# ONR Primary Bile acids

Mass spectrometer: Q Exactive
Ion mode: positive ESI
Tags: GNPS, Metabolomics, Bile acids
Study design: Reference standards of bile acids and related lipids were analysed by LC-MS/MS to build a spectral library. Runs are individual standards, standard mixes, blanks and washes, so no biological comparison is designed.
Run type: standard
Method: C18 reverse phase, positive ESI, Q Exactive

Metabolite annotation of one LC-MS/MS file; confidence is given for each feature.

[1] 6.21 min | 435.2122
- strong: 115.0755 [C6H11O2+]; 146.9819 [C2H5NaO4P+]; 321.1439 [C12H27NaO6P+ loss of C6H10O2]
- weak: 203.0449 [C6H13NaO4P+]; 221.0550 [C6H15NaO5P+]; 321.1816; 322.1490
ID: Ion C18H37NaO8P+, likely [M+Na]+ of C18H37O8P; structure open. Likely class: Organic phosphoric acids and derivatives.
Chance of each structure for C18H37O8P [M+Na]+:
bis(2-butoxyethyl) 2-(4-oxobutoxy)ethyl phosphate, CCCCOCCOP(=O)(OCCOCCCC)OCCOCCCC=O 11%
CCCCOCCOP(=O)(OCCOCCCC)OCCOC(=O)CCC (in silico) 8%
CCCCOCCOP(=O)(OCCOCCCC)OCCOC(=O)C(C)C (in silico) 3%
something else 78%

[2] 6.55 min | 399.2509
- strong: 55.0548 [C4H7+]; 57.0704 [C4H9+]; 83.0857 [C6H11+]; 101.0962 [C6H13O+]; 199.0731 [C6H16O5P+]; 299.1617 [C12H28O6P+ loss of C6H12O]
- weak: 59.0497 [C3H7O+]; 98.9842 [H4O4P+]; 125.0000 [C2H6O4P+]; 143.0106 [C2H8O5P+]; 200.0762; 243.0998; 399.2506 [precursor]
ID: C18H39O7P, seen as [M+H]+; assigned to Tri(butoxyethyl)phosphate, CCCCOCCOP(=O)(OCCOCCCC)OCCOCCCC. Likely class: Organic phosphoric acids and derivatives.
Chance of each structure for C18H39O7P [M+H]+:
Tri(butoxyethyl)phosphate, CCCCOCCOP(=O)(OCCOCCCC)OCCOCCCC 97%
something else 3%

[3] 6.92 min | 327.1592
- strong: 239.0706 [C15H11O3+ loss of C5H12O]; 271.0970 [C16H15O4+ loss of C4H8]; 285.1129 [C17H17O4+ loss of C3H6]; 327.1588 [precursor]
- weak: 80.9480; 81.9820; 95.0159; 135.0610; 203.0350 [C11H7O4+ loss of C9H16]; 253.0854 [C16H13O3+ loss of C4H10O]; 259.0966 [C15H15O4+ loss of C5H8]; 297.1126 [C18H17O4+ loss of C2H6]
ID: Ion C20H23O4+, likely [M+H]+ of C20H22O4; structure open. Likely class: Coumarins and derivatives.
Chance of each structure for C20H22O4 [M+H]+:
Dentatin, C=CC(C)(C)c1c2c(c(OC)c3ccc(=O)oc13)C=CC(C)(C)O2 40%
C=CC(C)(C)c1c(OC)c2c(c3ccc(=O)oc13)OC(C)(C)C=C2 24%
something else 36%

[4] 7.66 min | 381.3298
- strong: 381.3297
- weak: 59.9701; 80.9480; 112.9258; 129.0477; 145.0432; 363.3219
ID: Unknown.

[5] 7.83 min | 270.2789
- strong: 71.0860 [C5H11+ loss of C12H25NO]; 158.1543 [C9H20NO+ loss of C8H16]; 270.2791 [precursor]
- weak: 57.0703 [C4H9+]; 59.9765; 112.1227; 165.0884; 254.8343
ID: Ion C17H36NO+, likely [M+H]+ of C17H35NO; structure open.
Chance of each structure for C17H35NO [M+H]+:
N,N-bis(2-ethylhexyl)formamide, CCCCC(CC)CN(C=O)CC(CC)CCCC 28%
N,N-dioctylformamide, CCCCCCCCN(C=O)CCCCCCCC 6%
N-octylnonanamide, CCCCCCCCNC(=O)CCCCCCCC 4%
something else 62%

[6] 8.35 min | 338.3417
- strong: 55.0548 [C4H7+]; 57.0704 [C4H9+]; 69.0703 [C5H9+]; 71.0859 [C5H11+]; 72.0811; 81.0699 [C6H9+]; 83.0857 [C6H11+]; 95.0857 [C7H11+]; 97.1013 [C7H13+]; 109.1014 [C8H13+]; 135.1172 [C10H15+]; 303.3052 [C22H39+ loss of H2O + NH3]; 321.3163 [C22H41O+ loss of NH3]; 338.3424 [precursor]
- weak: 85.1014 [C6H13+]; 97.0651 [C6H9O+]; 107.0855 [C8H11+]; 111.1168 [C8H15+]; 114.0916 [C6H12NO+]; 121.1013 [C9H13+]; 125.0964 [C8H13O+]; 149.1332 [C11H17+ loss of C11H27NO]
ID: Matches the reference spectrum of FA 22:1 amide: C22H43NO, ion [M+H]+. Double-bond position and branching are not determined. Class: fatty acid amide.

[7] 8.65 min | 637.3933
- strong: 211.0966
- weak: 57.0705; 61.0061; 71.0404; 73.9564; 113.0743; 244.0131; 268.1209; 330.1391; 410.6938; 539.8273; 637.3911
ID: No annotation.

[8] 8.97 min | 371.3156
- strong: 71.0859 [C5H11+]; 101.0599 [C5H9O2+]; 111.0442 [C6H7O2+]; 129.0545 [C6H9O3+]; 147.0653 [C6H11O4+]
- weak: 55.0548 [C4H7+]; 57.0704 [C4H9+]; 91.0577; 267.0491
ID: Di(2-ethylhexyl) adipate, C22H42O4, [M+H]+, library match (level 2). SMILES CCCCC(CC)COC(=O)CCCCC(=O)OCC(CC)CCCC. Belongs to Fatty Acyls.

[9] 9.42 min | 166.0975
- strong: 115.9641; 124.0871 [C6H10N3+ loss of C2H2O]; 166.0976 [precursor]
- weak: 83.0605; 84.0447 [C4H6NO+ loss of C4H6N2]; 84.9459; 102.9565; 116.9720; 125.0713 [C6H9N2O+ loss of C2H3N]; 125.0824; 125.9726; 133.9749; 142.9671; 148.0875 [C8H10N3+ loss of H2O]; 149.0711 [C8H9N2O+ loss of NH3]
ID: Ion C8H12N3O+, likely [M+H]+ of C8H11N3O; structure open.

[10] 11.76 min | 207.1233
- strong: 83.0605 [C4H7N2+ loss of C6H8N2O]; 115.9642; 124.0869 [C6H10N3+ loss of C4H5NO]; 133.9748; 148.0868 [C8H10N3+ loss of C2H5NO]; 165.1136 [C8H13N4+ loss of C2H2O]; 166.0975 [C8H12N3O+ loss of C2H3N]; 190.0972 [C10H12N3O+ loss of NH3]; 207.1247 [precursor]
- weak: 58.0655 [C3H8N+ loss of C7H7N3O]; 80.9480; 107.0604 [C6H7N2+ loss of C4H8N2O]; 123.0442; 125.0715 [C6H9N2O+ loss of C4H6N2]; 149.0601; 149.0713 [C8H9N2O+ loss of C2H6N2]; 150.0659 [C7H8N3O+ loss of C3H7N]; 164.1184; 165.0765; 167.0813; 184.0022; 189.0910
ID: Composition C10H15N4O+; not identified further.

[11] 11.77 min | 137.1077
- strong: 137.1072 [precursor]
- weak: 56.0498 [C3H6N+ loss of C5H7N]; 80.0495 [C5H6N+ loss of C3H7N]; 81.0700 [C6H9+ loss of C2H4N2]; 95.0603 [C5H7N2+ loss of C3H6]; 95.0855 [C7H11+ loss of CH2N2]; 96.0443; 96.0554; 96.0678; 96.0806 [C6H10N+ loss of C2H3N]; 96.9375; 97.0761 [C5H9N2+ loss of C3H4]; 108.0805 [C7H10N+ loss of CH3N]; 109.0761 [C6H9N2+ loss of C2H4]; 109.0832; 110.0603; 110.0716; 110.0780; 119.0609; 120.0557; 122.0842 [C7H10N2+•]; 132.9589
ID: Composition C8H13N2+; not identified further.

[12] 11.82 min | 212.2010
- strong: 60.0449 [C2H6NO+ loss of C11H20]; 83.0857 [C6H11+ loss of C7H15NO]; 97.1012 [C7H13+ loss of C6H13NO]; 170.1904 [C11H24N+ loss of C2H2O]; 212.2010 [precursor]
- weak: 55.0548 [C4H7+ loss of C9H19NO]; 57.0704 [C4H9+ loss of C9H17NO]; 69.0702 [C5H9+ loss of C8H17NO]; 71.0859 [C5H11+ loss of C8H15NO]; 86.0964 [C5H12N+ loss of C8H14O]; 100.1124; 111.1170 [C8H15+ loss of C5H11NO]; 129.0479; 145.0429; 148.9774; 153.1639 [C11H21+ loss of C2H5NO]; 162.9928; 171.1938; 179.0999; 189.0078; 195.1313; 197.1105
ID: Composition C13H26NO+; not identified further.

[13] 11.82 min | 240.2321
- strong: 69.0702 [C5H9+ loss of C10H21NO]; 83.0857 [C6H11+ loss of C9H19NO]; 198.2217 [C13H28N+ loss of C2H2O]; 240.2322 [precursor]
- weak: 55.0547 [C4H7+ loss of C11H23NO]; 57.0703 [C4H9+ loss of C11H21NO]; 58.0655 [C3H8N+ loss of C12H22O]; 60.0448 [C2H6NO+ loss of C13H24]; 71.0858 [C5H11+ loss of C10H19NO]; 72.0811; 85.1013 [C6H13+ loss of C9H17NO]; 97.1012 [C7H13+ loss of C8H17NO]; 98.1044; 100.1119 [C6H14N+ loss of C9H16O]; 111.1169 [C8H15+ loss of C7H15NO]; 125.1326 [C9H17+ loss of C6H13NO]; 181.1952 [C13H25+ loss of C2H5NO]; 199.2255
ID: Composition C15H30NO+; not identified further.
